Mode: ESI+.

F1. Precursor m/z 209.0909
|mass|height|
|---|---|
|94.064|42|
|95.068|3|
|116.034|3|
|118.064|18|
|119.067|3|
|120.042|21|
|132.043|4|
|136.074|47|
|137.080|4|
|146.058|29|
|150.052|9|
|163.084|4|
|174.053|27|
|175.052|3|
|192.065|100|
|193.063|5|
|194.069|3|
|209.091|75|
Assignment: [M+H]+, C10H12N2O3, Nc1ccccc1C(=O)CC(N)C(=O)O, Kynurenine [level 2]. tR 1.1 min.
Peaks: m/z 209.091 precursor; m/z 192.065 C10H10NO3+ (loss of NH3); m/z 174.053 C10H8NO2+ (loss of H2O + NH3); m/z 163.084 C9H11N2O+ (loss of CH2O2); m/z 146.058 C9H8NO+ (loss of CH5NO2); m/z 136.074 C8H10NO+ (loss of C2H3NO2); m/z 132.043 C8H6NO+ (loss of C2H7NO2); m/z 120.042 C7H6NO+ (loss of C3H7NO2); m/z 118.064 C8H8N+ (loss of C2H5NO3); m/z 116.034 C4H6NO3+ (loss of C6H7N); m/z 94.064 C6H8N+

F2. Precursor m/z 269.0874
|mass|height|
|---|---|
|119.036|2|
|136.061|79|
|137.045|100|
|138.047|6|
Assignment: Inosine, O=c1nc[nH]c2c1ncn2C1OC(CO)C(O)C1O; C10H12N4O5, [M+H]+. No standard was run. tR 1.1 min.
Peaks: m/z 137.045 C5H5N4O+; m/z 136.061 C4H10NO4+
Chance of each structure for C10H12N4O5 [M+H]+: Inosine, O=c1nc[nH]c2c1ncn2C1OC(CO)C(O)C1O 91%; other 9%

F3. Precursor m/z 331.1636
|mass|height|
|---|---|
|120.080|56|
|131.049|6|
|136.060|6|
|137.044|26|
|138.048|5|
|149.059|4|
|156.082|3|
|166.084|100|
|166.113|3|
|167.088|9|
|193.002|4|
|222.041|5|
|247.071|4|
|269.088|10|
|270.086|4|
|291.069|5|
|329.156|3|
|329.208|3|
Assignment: Composition C18H23N2O4+; not identified further. tR 1.2 min.
Peaks: m/z 269.088 C15H13N2O3+ (loss of C3H10O); m/z 166.084 C9H12NO2+; m/z 136.060 C4H10NO4+; m/z 131.049 C9H7O+; m/z 120.080 C8H10N+

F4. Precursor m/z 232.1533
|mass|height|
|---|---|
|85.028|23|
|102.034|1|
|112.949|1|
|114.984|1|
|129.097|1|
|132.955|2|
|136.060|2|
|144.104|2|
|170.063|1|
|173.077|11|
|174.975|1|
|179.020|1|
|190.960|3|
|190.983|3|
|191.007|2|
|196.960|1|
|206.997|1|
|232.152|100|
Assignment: Composition C11H22NO4+; not identified further. tR 1.4 min.
Peaks: m/z 232.152 precursor; m/z 136.060 C4H10NO4+ (loss of C7H12); m/z 102.034 C7H4N+; m/z 85.028 C4H5O2+

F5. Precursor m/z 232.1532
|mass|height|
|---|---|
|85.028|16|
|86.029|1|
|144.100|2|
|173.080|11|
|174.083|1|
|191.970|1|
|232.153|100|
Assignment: Lipid CAR 4:0 (C11H21NO4, [M+H]+), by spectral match. tR 2.3 min.
Peaks: m/z 232.153 precursor; m/z 173.080 C8H13O4+ (loss of C3H9N); m/z 144.100 C7H14NO2+ (loss of C4H8O2); m/z 85.028 C4H5O2+

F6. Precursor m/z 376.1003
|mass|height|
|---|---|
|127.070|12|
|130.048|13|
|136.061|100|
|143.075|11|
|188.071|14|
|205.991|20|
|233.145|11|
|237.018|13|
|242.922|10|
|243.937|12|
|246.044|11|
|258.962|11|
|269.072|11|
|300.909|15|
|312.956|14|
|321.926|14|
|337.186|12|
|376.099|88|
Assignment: Unassigned. tR 2.3 min.

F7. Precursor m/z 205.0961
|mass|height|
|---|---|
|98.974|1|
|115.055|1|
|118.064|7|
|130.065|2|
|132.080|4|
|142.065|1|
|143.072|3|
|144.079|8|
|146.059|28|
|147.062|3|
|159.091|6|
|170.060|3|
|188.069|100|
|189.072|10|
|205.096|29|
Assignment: Putatively Tryptophan (C11H12N2O2, [M+H]+): NC(Cc1c[nH]c2ccccc12)C(=O)O Could also be O=C(O)CNCc1c[nH]c2ccccc12. tR 2.7 min.
Peaks: m/z 205.096 precursor; m/z 188.069 C11H10NO2+ (loss of NH3); m/z 170.060 C11H8NO+ (loss of H2O + NH3); m/z 159.091 C10H11N2+ (loss of CH2O2); m/z 146.059 C9H8NO+ (loss of C2H5NO); m/z 144.079 C10H10N+ (loss of CH3NO2); m/z 142.065 C10H8N+ (loss of CH5NO2); m/z 132.080 C9H10N+ (loss of C2H3NO2); m/z 130.065 C9H8N+ (loss of C2H5NO2); m/z 118.064 C8H8N+ (loss of C3H5NO2)

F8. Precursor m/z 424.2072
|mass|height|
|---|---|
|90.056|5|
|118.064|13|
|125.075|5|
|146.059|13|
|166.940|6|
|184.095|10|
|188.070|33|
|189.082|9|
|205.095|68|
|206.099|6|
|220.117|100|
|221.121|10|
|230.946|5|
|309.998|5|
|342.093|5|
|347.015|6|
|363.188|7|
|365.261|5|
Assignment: No confident match or formula. tR 2.8 min.

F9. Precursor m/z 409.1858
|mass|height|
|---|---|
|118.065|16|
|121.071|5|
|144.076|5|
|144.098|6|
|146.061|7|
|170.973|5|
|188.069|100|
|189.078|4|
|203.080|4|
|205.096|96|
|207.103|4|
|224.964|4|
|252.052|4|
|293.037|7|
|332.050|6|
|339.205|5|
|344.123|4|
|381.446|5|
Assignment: Composition C22H25N4O4+; not identified further. tR 2.9 min.
Peaks: m/z 205.096 C11H13N2O2+; m/z 188.069 C11H10NO2+; m/z 144.076 C5H10N3O2+; m/z 118.065 C8H8N+

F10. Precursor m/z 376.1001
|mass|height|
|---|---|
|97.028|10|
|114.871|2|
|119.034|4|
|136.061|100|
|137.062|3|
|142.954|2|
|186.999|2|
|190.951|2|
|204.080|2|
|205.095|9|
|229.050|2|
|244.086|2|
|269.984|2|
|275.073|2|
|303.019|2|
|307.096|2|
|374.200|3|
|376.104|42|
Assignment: C12H19N5O7P+; most likely C12H18N5O7P as [M+H]+. No structure assigned. tR 2.9 min.
Peaks: m/z 205.095 C11H13N2O2+; m/z 97.028 C5H5O2+
Chance of each structure for C12H18N5O7P [M+H]+: CCOP(=O)(O)OCC1OC(n2cnc3c(N)ncnc32)C(O)C1O 26%; other 74%

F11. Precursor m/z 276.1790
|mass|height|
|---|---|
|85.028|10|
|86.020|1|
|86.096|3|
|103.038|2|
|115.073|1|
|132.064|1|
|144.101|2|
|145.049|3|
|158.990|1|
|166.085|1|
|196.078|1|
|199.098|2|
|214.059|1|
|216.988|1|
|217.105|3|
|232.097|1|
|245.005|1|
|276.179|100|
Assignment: acylcarnitine; CAR 6:0;O; C13H25NO5; [M+H]+. tR 3.1 min.
Peaks: m/z 276.179 precursor; m/z 217.105 C10H17O5+ (loss of C3H9N); m/z 145.049 C6H9O4+; m/z 144.101 C7H14NO2+; m/z 132.064 C5H10NO3+; m/z 103.038 C4H7O3+; m/z 86.096 C5H12N+; m/z 85.028 C4H5O2+

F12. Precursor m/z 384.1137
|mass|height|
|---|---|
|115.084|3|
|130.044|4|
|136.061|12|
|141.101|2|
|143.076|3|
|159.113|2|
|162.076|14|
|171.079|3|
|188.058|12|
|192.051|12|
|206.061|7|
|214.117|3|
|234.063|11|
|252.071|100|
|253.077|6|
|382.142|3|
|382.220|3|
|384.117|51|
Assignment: Level 3: C14H17N5O8 | [M+H]+ | S-N6-succinyladenosine or isomer | O=C(O)CC(Nc1ncnc2c1ncn2C1OC(CO)C(O)C1O)C(=O)O. tR 3.2 min.
Peaks: m/z 384.117 precursor; m/z 252.071 C9H10N5O4+; m/z 136.061 C5H6N5+

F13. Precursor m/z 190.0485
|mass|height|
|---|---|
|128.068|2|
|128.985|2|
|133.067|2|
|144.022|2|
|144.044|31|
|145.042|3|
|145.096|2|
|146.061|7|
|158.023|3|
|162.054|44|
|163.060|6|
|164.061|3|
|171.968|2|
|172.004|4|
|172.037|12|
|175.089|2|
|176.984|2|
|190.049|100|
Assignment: C10H8NO3+; most likely C10H7NO3 as [M+H]+. No structure assigned. Likely class: Quinolines and derivatives. tR 3.4 min.
Peaks: m/z 190.049 precursor; m/z 162.054 C9H8NO2+ (loss of CO); m/z 144.044 C9H6NO+ (loss of CH2O2)

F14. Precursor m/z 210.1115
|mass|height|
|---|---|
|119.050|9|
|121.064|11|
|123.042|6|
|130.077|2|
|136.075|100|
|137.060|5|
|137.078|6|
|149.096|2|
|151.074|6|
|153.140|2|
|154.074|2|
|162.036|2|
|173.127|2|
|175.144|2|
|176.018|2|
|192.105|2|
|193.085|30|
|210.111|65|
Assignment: [M+H]+ of C11H15NO3. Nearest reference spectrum Tyrosine ethyl ester, CCOC(=O)C(N)Cc1ccc(O)cc1; the fit is partial, so an isomer is as likely. tR 3.4 min.
Peaks: m/z 210.111 precursor; m/z 193.085 C11H13O3+ (loss of NH3); m/z 151.074 C9H11O2+ (loss of C2H5NO); m/z 136.075 C8H10NO+ (loss of C3H6O2); m/z 123.042 C7H7O2+ (loss of C4H9NO); m/z 121.064 C8H9O+ (loss of C3H7NO2); m/z 119.050 C8H7O+ (loss of C3H9NO2)

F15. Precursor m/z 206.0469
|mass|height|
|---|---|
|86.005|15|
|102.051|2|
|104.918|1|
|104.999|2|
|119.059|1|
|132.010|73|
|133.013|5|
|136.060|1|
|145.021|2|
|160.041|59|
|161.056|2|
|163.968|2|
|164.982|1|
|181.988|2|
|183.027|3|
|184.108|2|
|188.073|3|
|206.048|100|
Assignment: C7H12NO4S+; most likely C7H11NO4S as [M+H]+. No structure assigned. Likely class: Carboxylic acids and derivatives. tR 3.5 min.
Peaks: m/z 206.048 precursor; m/z 160.041 C6H10NO2S+ (loss of CH2O2); m/z 132.010 C4H6NO2S+ (loss of C3H6O2); m/z 86.005 C3H4NS+
Chance of each structure for C7H11NO4S [M+H]+: 2-ethoxycarbonyl-1,3-thiazolidine-4-carboxylic acid, CCOC(=O)C1NC(C(=O)O)CS1 18%; CC(C(=O)O)C1NC(C(=O)O)CS1 (in silico) 9%; other 73%

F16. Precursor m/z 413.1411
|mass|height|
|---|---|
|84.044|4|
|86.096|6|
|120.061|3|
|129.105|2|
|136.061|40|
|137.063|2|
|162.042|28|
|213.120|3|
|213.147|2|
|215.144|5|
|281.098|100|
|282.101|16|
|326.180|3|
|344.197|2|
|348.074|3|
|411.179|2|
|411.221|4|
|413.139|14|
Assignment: C15H20N6O8, [M+H]+: N6-Threonylcarbamoyladenosine or an isomer (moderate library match). CC(O)C(NC(=O)Nc1ncnc2c1ncn2C1OC(CO)C(O)C1O)C(=O)O. tR 3.5 min.
Peaks: m/z 413.139 precursor; m/z 281.098 C10H13N6O4+

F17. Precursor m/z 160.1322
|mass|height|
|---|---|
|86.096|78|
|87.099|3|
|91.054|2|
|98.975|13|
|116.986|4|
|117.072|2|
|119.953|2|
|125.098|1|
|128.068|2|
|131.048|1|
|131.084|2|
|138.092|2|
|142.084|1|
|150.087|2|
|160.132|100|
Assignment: Composition C8H18NO2+; not identified further. tR 3.7 min.
Peaks: m/z 160.132 precursor; m/z 86.096 C5H12N+ (loss of C3H6O2)

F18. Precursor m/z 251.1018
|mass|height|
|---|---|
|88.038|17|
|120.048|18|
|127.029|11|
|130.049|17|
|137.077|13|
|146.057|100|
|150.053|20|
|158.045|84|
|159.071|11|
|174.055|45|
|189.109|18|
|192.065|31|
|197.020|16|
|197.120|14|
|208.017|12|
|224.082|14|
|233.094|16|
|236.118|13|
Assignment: C12H15N2O4+; most likely C12H14N2O4 as [M+H]+. No structure assigned. tR 4.0 min.
Peaks: m/z 192.065 C10H10NO3+ (loss of C2H5NO); m/z 174.055 C10H8NO2+ (loss of C2H7NO2); m/z 158.045 C6H8NO4+ (loss of C6H7N); m/z 150.053 C8H8NO2+; m/z 130.049 C5H8NO3+; m/z 88.038 C3H6NO2+
Chance of each structure for C12H14N2O4 [M+H]+: 2-acetamido-4-(2-aminophenyl)-4-oxobutanoic acid, CC(=O)NC(CC(=O)c1ccccc1N)C(=O)O 22%; other 78%

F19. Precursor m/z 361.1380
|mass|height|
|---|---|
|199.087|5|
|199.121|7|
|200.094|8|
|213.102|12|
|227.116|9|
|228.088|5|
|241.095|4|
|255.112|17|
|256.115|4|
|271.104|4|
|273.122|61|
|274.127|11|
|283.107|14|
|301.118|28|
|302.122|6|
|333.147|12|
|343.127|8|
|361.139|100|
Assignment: C18H21N2O6+; most likely C18H20N2O6 as [M+H]+. No structure assigned. tR 4.2 min.
Peaks: m/z 361.139 precursor; m/z 343.127 C18H19N2O5+ (loss of H2O); m/z 301.118 C16H17N2O4+ (loss of C2H4O2); m/z 283.107 C16H15N2O3+ (loss of C2H6O3); m/z 273.122 C15H17N2O3+ (loss of C3H4O3); m/z 271.104 C15H15N2O3+ (loss of C3H6O3); m/z 255.112 C15H15N2O2+; m/z 241.095 C14H13N2O2+; m/z 227.116 C14H15N2O+; m/z 213.102 C13H13N2O+; m/z 199.121 C13H15N2+
Chance of each structure for C18H20N2O6 [M+H]+: CC1=C(CCC(=O)O)C(=Cc2[nH]c(C=O)c(C)c2CCC(=O)O)NC1=O (in silico) 9%; Cc1c(-c2[nH]c(C=O)c(CCC(=O)O)c2C)[nH]c(C=O)c1CCC(=O)O (in silico) 3%; Cc1c(C=O)[nH]c(-c2[nH]c(C=O)c(C)c2CCC(=O)O)c1CCC(=O)O (in silico) 3%; other 85%

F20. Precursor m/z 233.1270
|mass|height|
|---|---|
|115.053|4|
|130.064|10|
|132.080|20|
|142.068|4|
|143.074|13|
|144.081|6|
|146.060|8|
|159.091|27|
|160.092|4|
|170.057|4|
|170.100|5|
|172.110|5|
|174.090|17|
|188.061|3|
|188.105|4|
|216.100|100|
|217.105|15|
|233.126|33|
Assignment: Formula C13H16N2O2, ion [M+H]+. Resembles Tryptophan ethyl ester (CCOC(=O)C(N)Cc1c[nH]c2ccccc12) but not peak for peak; possibly an isomer. tR 4.3 min.
Peaks: m/z 233.126 precursor; m/z 216.100 C13H14NO2+ (loss of NH3); m/z 174.090 C11H12NO+ (loss of C2H5NO); m/z 172.110 C12H14N+ (loss of CH3NO2); m/z 159.091 C10H11N2+ (loss of C3H6O2); m/z 146.060 C9H8NO+ (loss of C4H9NO); m/z 144.081 C10H10N+ (loss of C3H7NO2); m/z 132.080 C9H10N+; m/z 130.064 C9H8N+

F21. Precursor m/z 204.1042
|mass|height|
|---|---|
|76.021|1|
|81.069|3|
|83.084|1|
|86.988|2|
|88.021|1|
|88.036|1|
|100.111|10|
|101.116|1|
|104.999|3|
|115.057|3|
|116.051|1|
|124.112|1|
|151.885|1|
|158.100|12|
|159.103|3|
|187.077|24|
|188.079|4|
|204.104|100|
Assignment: C9H18NO2S+; most likely C9H17NO2S as [M+H]+. No structure assigned. Likely class: Carboxylic acids and derivatives. tR 4.3 min.
Peaks: m/z 204.104 precursor; m/z 187.077 C9H15O2S+ (loss of NH3); m/z 158.100 C8H16NS+ (loss of CH2O2); m/z 115.057 C6H11S+ (loss of C3H7NO2); m/z 104.999 C3H5O2S+ (loss of C6H13N); m/z 100.111 C6H14N+; m/z 86.988 C3H3OS+; m/z 81.069 C6H9+; m/z 76.021 C2H6NS+
Chance of each structure for C9H17NO2S [M+H]+: 2-pentyl-1,3-thiazolidine-4-carboxylic acid, CCCCCC1NC(C(=O)O)CS1 25%; 2-pentan-2-yl-1,3-thiazolidine-4-carboxylic acid, CCCC(C)C1NC(C(=O)O)CS1 10%; CC(C)CCC1NC(C(=O)O)CS1 (in silico) 6%; other 59%

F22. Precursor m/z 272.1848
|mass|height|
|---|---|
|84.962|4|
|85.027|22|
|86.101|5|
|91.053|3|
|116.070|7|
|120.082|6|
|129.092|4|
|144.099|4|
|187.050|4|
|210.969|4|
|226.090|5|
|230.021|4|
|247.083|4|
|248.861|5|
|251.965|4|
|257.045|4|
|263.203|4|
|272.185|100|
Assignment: Lipid: CAR 7:1 (C14H25NO4, [M+H]+). tR 4.3 min.
Peaks: m/z 272.185 precursor; m/z 116.070 C5H10NO2+; m/z 91.053 C7H7+; m/z 85.027 C4H5O2+

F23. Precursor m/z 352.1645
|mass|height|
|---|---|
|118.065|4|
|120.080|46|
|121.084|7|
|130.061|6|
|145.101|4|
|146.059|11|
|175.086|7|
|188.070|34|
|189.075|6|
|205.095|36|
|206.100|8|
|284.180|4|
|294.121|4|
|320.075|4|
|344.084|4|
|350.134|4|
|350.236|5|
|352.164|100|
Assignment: Formula C20H21N3O3, ion [M+H]+. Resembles H-phe-trp-oh (NC(Cc1ccccc1)C(=O)NC(Cc1c[nH]c2ccccc12)C(=O)O) but not peak for peak; possibly an isomer. tR 4.4 min.
Peaks: m/z 352.164 precursor; m/z 205.095 C11H13N2O2+; m/z 188.070 C11H10NO2+; m/z 175.086 C10H11N2O+; m/z 146.059 C9H8NO+; m/z 130.061 C4H8N3O2+; m/z 120.080 C8H10N+; m/z 118.065 C8H8N+

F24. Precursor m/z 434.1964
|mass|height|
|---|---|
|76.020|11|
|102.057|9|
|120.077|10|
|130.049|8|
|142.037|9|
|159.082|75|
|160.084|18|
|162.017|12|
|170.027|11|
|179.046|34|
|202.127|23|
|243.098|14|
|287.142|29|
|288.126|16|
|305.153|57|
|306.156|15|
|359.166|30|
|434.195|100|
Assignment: C18H32N3O7S+; most likely C18H31N3O7S as [M+H]+. No structure assigned. tR 4.7 min.
Peaks: m/z 434.195 precursor; m/z 288.126 C13H22NO4S+; m/z 287.142 C13H23N2O3S+; m/z 179.046 C5H11N2O3S+; m/z 159.082 C8H15OS+; m/z 130.049 C5H8NO3+; m/z 76.020 C2H6NS+
Chance of each structure for C18H31N3O7S [M+H]+: CCCCCC(=O)CCSCC(NC(=O)CCC(N)C(=O)O)C(=O)NCC(=O)O (in silico) 19%; other 81%

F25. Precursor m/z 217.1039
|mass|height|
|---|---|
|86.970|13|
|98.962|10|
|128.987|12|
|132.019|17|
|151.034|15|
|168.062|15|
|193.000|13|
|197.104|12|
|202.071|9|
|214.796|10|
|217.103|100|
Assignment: Unknown. tR 5.3 min.

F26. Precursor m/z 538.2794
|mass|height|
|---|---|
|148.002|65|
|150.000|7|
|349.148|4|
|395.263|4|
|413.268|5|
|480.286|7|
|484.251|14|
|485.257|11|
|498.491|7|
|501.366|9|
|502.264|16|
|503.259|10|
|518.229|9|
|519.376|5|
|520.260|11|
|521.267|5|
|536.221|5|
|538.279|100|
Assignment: Composition C26H45NNaO7S+; not identified further. Likely class: Steroids and steroid derivatives. tR 5.3 min.
Peaks: m/z 538.279 precursor; m/z 485.257 C25H41O7S+ (loss of CH4NNa); m/z 480.286 C24H43NNaO7+ (loss of C2H2S)

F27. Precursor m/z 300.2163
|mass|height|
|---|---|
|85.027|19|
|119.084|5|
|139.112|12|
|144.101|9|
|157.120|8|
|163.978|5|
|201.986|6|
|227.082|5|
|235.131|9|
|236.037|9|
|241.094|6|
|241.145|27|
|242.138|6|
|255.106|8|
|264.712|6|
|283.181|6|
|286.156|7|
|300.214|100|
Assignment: Level 3: CAR 9:1 | C16H29NO4 | [M+H]+. tR 5.5 min.
Peaks: m/z 300.214 precursor; m/z 242.138 C12H20NO4+ (loss of C4H10); m/z 157.120 C9H17O2+; m/z 144.101 C7H14NO2+; m/z 139.112 C9H15O+; m/z 119.084 C9H11+; m/z 85.027 C4H5O2+

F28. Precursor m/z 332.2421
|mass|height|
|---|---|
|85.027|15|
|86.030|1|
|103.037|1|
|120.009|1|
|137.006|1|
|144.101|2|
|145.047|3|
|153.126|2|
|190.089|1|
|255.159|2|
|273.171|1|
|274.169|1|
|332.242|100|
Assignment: acylcarnitine; CAR 10:0;O; C17H33NO5; [M+H]+. tR 5.5 min.
Peaks: m/z 332.242 precursor; m/z 255.159 C14H23O4+ (loss of C3H11NO); m/z 153.126 C10H17O+; m/z 145.047 C6H9O4+; m/z 144.101 C7H14NO2+; m/z 85.027 C4H5O2+

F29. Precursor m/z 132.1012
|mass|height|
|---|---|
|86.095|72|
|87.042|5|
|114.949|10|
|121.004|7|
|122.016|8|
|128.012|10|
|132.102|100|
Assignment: C6H14NO2+; most likely C6H13NO2 as [M+H]+. No structure assigned. tR 5.5 min.
Peaks: m/z 132.102 precursor; m/z 87.042 C4H7O2+ (loss of C2H7N); m/z 86.095 C5H12N+ (loss of CH2O2)
Chance of each structure for C6H13NO2 [M+H]+: Leucine, CC(C)CC(N)C(=O)O 14%; Isoleucine, CCC(C)C(N)C(=O)O 6%; other 80%

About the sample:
Organism: Mus musculus
MS platform: Bruker impact HD (Q-TOF)
Study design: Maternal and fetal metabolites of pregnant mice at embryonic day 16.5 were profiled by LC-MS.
Time: embryonic day 16.5
Project: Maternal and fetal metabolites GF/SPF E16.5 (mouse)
Tags: Fetomaternal, Germ-Free, Pregnancy, Microbiome
